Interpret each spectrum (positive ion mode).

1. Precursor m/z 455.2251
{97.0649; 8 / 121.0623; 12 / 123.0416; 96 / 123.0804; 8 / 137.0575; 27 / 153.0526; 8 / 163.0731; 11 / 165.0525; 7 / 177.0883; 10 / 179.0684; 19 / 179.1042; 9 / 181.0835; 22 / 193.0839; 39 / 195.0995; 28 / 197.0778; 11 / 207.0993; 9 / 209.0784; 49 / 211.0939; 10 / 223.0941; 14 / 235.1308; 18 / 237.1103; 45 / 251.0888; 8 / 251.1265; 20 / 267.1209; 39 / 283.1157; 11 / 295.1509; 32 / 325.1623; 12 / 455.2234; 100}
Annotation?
C21H36NaO9+; most likely C21H36O9 as [M+Na]+. No structure assigned. Elutes at 689 s.
Peak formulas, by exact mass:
97.0649 = C6H9O+
121.0623 = C6H10NaO+
123.0416 = C5H8NaO2+
137.0575 = C6H10NaO2+
153.0526 = C6H10NaO3+
163.0731 = C8H12NaO2+
165.0525 = C7H10NaO3+
177.0883 = C9H14NaO2+
179.0684 = C8H12NaO3+
179.1042 = C9H16NaO2+
181.0835 = C8H14NaO3+
193.0839 = C9H14NaO3+
195.0995 = C9H16NaO3+
197.0778 = C8H14NaO4+
207.0993 = C10H16NaO3+
209.0784 = C9H14NaO4+
211.0939 = C9H16NaO4+
223.0941 = C10H16NaO4+
235.1308 = C12H20NaO3+
237.1103 = C11H18NaO4+
251.0888 = C11H16NaO5+
251.1265 = C12H20NaO4+
267.1209 = C12H20NaO5+
283.1157 = C12H20NaO6+
295.1509 = C14H24NaO5+
325.1623 = C15H26NaO6+
455.2234 = C21H36NaO9+ (precursor)

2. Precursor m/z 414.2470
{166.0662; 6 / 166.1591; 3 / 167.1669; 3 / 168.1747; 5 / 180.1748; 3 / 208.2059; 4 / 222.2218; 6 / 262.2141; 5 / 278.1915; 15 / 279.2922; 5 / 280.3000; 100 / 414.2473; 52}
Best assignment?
No confident match or formula. Elutes at 691 s.

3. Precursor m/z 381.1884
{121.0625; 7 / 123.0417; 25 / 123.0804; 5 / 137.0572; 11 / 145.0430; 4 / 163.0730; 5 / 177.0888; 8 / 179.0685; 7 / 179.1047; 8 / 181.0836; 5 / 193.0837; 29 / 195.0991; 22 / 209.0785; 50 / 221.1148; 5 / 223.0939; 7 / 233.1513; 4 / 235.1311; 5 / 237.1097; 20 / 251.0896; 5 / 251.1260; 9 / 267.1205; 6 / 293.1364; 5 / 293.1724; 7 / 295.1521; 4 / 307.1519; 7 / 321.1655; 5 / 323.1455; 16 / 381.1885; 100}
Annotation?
C18H30NaO7+; most likely C18H30O7 as [M+Na]+. No structure assigned. Elutes at 696 s.
Peak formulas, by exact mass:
121.0625 = C6H10NaO+
123.0417 = C5H8NaO2+
137.0572 = C6H10NaO2+
163.0730 = C8H12NaO2+
177.0888 = C9H14NaO2+
179.0685 = C8H12NaO3+
179.1047 = C9H16NaO2+
181.0836 = C8H14NaO3+
193.0837 = C9H14NaO3+
195.0991 = C9H16NaO3+
209.0785 = C9H14NaO4+
221.1148 = C11H18NaO3+
223.0939 = C10H16NaO4+
233.1513 = C13H22NaO2+
235.1311 = C12H20NaO3+
237.1097 = C11H18NaO4+
251.0896 = C11H16NaO5+
251.1260 = C12H20NaO4+
267.1205 = C12H20NaO5+
293.1364 = C14H22NaO5+ (C4H8O2 lost)
293.1724 = C15H26NaO4+ (C3H4O3 lost)
295.1521 = C14H24NaO5+ (C4H6O2 lost)
307.1519 = C15H24NaO5+ (C3H6O2 lost)
381.1885 = C18H30NaO7+ (precursor)

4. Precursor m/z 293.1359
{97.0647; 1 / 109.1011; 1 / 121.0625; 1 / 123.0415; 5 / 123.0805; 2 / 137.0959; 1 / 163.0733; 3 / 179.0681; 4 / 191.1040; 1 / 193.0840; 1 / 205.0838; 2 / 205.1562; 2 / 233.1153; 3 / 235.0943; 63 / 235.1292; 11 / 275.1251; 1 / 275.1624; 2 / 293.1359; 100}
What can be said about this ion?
C14H22NaO5+; most likely C14H22O5 as [M+Na]+. No structure assigned. Elutes at 702 s.
Peak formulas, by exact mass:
123.0415 = C5H8NaO2+
163.0733 = C8H12NaO2+
179.0681 = C8H12NaO3+
233.1153 = C12H18NaO3+ (C2H4O2 lost)
235.0943 = C11H16NaO4+ (C3H6O lost)
293.1359 = C14H22NaO5+ (precursor)

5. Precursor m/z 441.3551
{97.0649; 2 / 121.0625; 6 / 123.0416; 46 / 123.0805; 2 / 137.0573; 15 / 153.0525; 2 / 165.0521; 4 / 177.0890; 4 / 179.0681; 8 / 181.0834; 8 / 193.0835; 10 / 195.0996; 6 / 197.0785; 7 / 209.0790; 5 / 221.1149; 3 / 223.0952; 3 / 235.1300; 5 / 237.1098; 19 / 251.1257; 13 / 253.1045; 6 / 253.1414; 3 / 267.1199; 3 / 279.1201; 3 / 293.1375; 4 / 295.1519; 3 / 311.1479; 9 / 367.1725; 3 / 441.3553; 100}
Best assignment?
Unknown. Elutes at 714 s.

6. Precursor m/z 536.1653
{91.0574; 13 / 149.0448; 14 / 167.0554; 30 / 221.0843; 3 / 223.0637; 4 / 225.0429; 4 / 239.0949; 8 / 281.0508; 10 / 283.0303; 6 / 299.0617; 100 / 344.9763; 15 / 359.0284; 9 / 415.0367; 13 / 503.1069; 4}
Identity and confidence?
Not annotated. Elutes at 723 s.

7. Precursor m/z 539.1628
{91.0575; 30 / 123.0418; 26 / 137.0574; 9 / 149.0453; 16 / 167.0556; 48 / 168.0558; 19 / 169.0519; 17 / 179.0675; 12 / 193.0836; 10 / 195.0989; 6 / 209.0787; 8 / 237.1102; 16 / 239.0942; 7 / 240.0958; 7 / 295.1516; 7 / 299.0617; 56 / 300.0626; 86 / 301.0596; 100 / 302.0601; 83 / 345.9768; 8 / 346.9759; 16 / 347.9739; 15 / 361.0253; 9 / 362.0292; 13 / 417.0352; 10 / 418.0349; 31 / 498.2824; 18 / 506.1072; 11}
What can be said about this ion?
No annotation. Elutes at 723 s.

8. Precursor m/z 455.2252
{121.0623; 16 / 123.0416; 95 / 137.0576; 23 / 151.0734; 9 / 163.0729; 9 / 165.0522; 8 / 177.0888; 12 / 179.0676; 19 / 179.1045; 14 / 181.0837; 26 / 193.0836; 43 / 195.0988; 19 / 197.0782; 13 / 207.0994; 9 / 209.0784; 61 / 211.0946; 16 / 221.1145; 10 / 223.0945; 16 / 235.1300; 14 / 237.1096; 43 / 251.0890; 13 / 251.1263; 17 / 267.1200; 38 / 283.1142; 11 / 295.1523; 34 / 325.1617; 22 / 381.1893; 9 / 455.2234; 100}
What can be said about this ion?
C21H36NaO9+; most likely C21H36O9 as [M+Na]+. No structure assigned. Elutes at 736 s.
Peak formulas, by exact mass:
121.0623 = C6H10NaO+
123.0416 = C5H8NaO2+
137.0576 = C6H10NaO2+
151.0734 = C7H12NaO2+
163.0729 = C8H12NaO2+
165.0522 = C7H10NaO3+
177.0888 = C9H14NaO2+
179.0676 = C8H12NaO3+
179.1045 = C9H16NaO2+
181.0837 = C8H14NaO3+
193.0836 = C9H14NaO3+
195.0988 = C9H16NaO3+
197.0782 = C8H14NaO4+
207.0994 = C10H16NaO3+
209.0784 = C9H14NaO4+
211.0946 = C9H16NaO4+
221.1145 = C11H18NaO3+
223.0945 = C10H16NaO4+
235.1300 = C12H20NaO3+
237.1096 = C11H18NaO4+
251.0890 = C11H16NaO5+
251.1263 = C12H20NaO4+
267.1200 = C12H20NaO5+
295.1523 = C14H24NaO5+
325.1617 = C15H26NaO6+
381.1893 = C18H30NaO7+ (C3H6O2 lost)
455.2234 = C21H36NaO9+ (precursor)

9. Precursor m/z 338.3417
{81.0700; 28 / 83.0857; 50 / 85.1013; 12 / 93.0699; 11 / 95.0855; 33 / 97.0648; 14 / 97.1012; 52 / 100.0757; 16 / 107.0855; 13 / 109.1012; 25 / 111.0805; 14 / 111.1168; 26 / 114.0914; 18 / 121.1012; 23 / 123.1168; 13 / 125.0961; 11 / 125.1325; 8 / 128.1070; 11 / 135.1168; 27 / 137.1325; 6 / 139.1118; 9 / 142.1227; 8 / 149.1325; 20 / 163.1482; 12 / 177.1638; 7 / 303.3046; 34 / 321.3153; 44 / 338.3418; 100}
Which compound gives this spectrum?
C22H44NO+; most likely C22H43NO as [M+H]+. No structure assigned. Class: Fatty Acyls. Elutes at 748 s.
Peak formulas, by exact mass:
81.0700 = C6H9+
83.0857 = C6H11+
85.1013 = C6H13+
93.0699 = C7H9+
95.0855 = C7H11+
97.0648 = C6H9O+
97.1012 = C7H13+
100.0757 = C5H10NO+
107.0855 = C8H11+
109.1012 = C8H13+
111.0805 = C7H11O+
111.1168 = C8H15+
114.0914 = C6H12NO+
121.1012 = C9H13+
123.1168 = C9H15+
125.0961 = C8H13O+
125.1325 = C9H17+
128.1070 = C7H14NO+
135.1168 = C10H15+
137.1325 = C10H17+
139.1118 = C9H15O+
142.1227 = C8H16NO+
149.1325 = C11H17+
163.1482 = C12H19+
177.1638 = C13H21+
303.3046 = C22H39+ (H2O + NH3 lost)
321.3153 = C22H41O+ (NH3 lost)
338.3418 = C22H44NO+ (precursor)

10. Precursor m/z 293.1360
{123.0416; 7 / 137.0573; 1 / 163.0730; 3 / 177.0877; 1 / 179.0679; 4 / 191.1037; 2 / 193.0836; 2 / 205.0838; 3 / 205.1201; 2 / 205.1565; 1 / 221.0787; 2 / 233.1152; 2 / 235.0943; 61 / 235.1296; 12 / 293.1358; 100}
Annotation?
C14H22NaO5+; most likely C14H22O5 as [M+Na]+. No structure assigned. Elutes at 753 s.
Peak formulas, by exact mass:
123.0416 = C5H8NaO2+
163.0730 = C8H12NaO2+
179.0679 = C8H12NaO3+
205.0838 = C10H14NaO3+ (C4H8O2 lost)
235.0943 = C11H16NaO4+ (C3H6O lost)
293.1358 = C14H22NaO5+ (precursor)

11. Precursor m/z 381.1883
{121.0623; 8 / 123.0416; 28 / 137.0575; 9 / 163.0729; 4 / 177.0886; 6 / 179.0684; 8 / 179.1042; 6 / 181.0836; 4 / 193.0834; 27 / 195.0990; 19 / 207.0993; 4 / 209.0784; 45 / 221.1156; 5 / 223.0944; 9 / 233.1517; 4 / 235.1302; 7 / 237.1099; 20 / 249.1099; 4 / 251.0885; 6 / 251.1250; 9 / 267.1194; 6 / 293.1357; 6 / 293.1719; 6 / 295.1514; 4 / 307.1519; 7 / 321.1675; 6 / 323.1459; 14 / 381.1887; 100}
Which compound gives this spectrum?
C18H30NaO7+; most likely C18H30O7 as [M+Na]+. No structure assigned. Elutes at 766 s.
Peak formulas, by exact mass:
121.0623 = C6H10NaO+
123.0416 = C5H8NaO2+
137.0575 = C6H10NaO2+
163.0729 = C8H12NaO2+
177.0886 = C9H14NaO2+
179.0684 = C8H12NaO3+
179.1042 = C9H16NaO2+
181.0836 = C8H14NaO3+
193.0834 = C9H14NaO3+
195.0990 = C9H16NaO3+
207.0993 = C10H16NaO3+
209.0784 = C9H14NaO4+
221.1156 = C11H18NaO3+
223.0944 = C10H16NaO4+
233.1517 = C13H22NaO2+
235.1302 = C12H20NaO3+
237.1099 = C11H18NaO4+
249.1099 = C12H18NaO4+
251.0885 = C11H16NaO5+
251.1250 = C12H20NaO4+
293.1357 = C14H22NaO5+ (C4H8O2 lost)
293.1719 = C15H26NaO4+ (C3H4O3 lost)
295.1514 = C14H24NaO5+ (C4H6O2 lost)
307.1519 = C15H24NaO5+ (C3H6O2 lost)
321.1675 = C16H26NaO5+ (C2H4O2 lost)
323.1459 = C15H24NaO6+ (C3H6O lost)
381.1887 = C18H30NaO7+ (precursor)

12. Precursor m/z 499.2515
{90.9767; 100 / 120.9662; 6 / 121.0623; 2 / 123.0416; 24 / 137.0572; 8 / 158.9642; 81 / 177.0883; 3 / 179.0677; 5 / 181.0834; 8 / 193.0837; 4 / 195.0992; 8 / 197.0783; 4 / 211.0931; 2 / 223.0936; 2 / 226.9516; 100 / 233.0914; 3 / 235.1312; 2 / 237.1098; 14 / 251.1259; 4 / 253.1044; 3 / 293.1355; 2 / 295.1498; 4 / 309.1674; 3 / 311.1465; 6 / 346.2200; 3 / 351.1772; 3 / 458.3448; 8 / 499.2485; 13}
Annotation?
Not annotated. Elutes at 783 s.

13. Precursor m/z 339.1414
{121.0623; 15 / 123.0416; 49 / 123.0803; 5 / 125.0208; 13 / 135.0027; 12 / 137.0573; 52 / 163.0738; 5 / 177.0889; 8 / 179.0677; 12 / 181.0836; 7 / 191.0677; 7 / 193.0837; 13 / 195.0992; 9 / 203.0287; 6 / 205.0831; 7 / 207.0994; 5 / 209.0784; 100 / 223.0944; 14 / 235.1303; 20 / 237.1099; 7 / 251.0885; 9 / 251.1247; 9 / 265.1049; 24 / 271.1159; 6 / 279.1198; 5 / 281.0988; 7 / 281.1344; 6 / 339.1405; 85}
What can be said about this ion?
C15H24NaO7+; most likely C15H24O7 as [M+Na]+. No structure assigned. Elutes at 783 s.
Peak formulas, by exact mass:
121.0623 = C6H10NaO+
123.0416 = C5H8NaO2+
125.0208 = C4H6NaO3+
137.0573 = C6H10NaO2+
163.0738 = C8H12NaO2+
177.0889 = C9H14NaO2+
179.0677 = C8H12NaO3+
181.0836 = C8H14NaO3+
191.0677 = C9H12NaO3+
193.0837 = C9H14NaO3+
195.0992 = C9H16NaO3+
205.0831 = C10H14NaO3+
207.0994 = C10H16NaO3+
209.0784 = C9H14NaO4+
223.0944 = C10H16NaO4+
235.1303 = C12H20NaO3+
237.1099 = C11H18NaO4+
251.0885 = C11H16NaO5+ (C4H8O2 lost)
251.1247 = C12H20NaO4+ (C3H4O3 lost)
265.1049 = C12H18NaO5+ (C3H6O2 lost)
271.1159 = C11H20NaO6+ (C4H4O lost)
279.1198 = C13H20NaO5+ (C2H4O2 lost)
281.0988 = C12H18NaO6+ (C3H6O lost)
339.1405 = C15H24NaO7+ (precursor)

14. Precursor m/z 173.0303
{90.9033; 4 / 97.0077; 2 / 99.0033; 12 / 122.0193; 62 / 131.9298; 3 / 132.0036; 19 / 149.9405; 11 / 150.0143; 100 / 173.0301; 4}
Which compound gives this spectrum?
Not annotated. Elutes at 792 s.

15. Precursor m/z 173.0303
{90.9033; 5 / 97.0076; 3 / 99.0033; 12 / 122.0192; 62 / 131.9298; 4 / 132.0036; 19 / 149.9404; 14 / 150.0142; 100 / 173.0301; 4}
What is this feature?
No confident match or formula. Elutes at 798 s.

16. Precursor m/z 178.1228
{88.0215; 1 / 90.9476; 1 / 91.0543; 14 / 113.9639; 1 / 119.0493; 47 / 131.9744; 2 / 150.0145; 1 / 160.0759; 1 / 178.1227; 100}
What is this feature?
Ion formula C11H16NO+; adduct and structure open. Elutes at 875 s.
Chance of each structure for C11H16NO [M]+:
51% trimethyl(phenacyl)azanium, C[N+](C)(C)CC(=O)c1ccccc1
49% none of these
Peak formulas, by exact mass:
91.0543 = C7H7+ (C4H9NO lost)
119.0493 = C8H7O+ (C3H9N lost)
178.1227 = C11H16NO+ (precursor)

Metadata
Source given for the study: environmental samples
MS platform: Q Exactive
Preparation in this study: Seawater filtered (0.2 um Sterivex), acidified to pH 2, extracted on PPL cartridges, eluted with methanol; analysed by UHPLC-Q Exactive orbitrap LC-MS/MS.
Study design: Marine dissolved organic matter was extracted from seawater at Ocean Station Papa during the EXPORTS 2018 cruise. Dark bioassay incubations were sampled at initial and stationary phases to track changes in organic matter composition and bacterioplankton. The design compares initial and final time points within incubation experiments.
Extract: PPL solid-phase extraction, methanol eluate
Material: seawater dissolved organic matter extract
Setting: dark incubation experiment
Project: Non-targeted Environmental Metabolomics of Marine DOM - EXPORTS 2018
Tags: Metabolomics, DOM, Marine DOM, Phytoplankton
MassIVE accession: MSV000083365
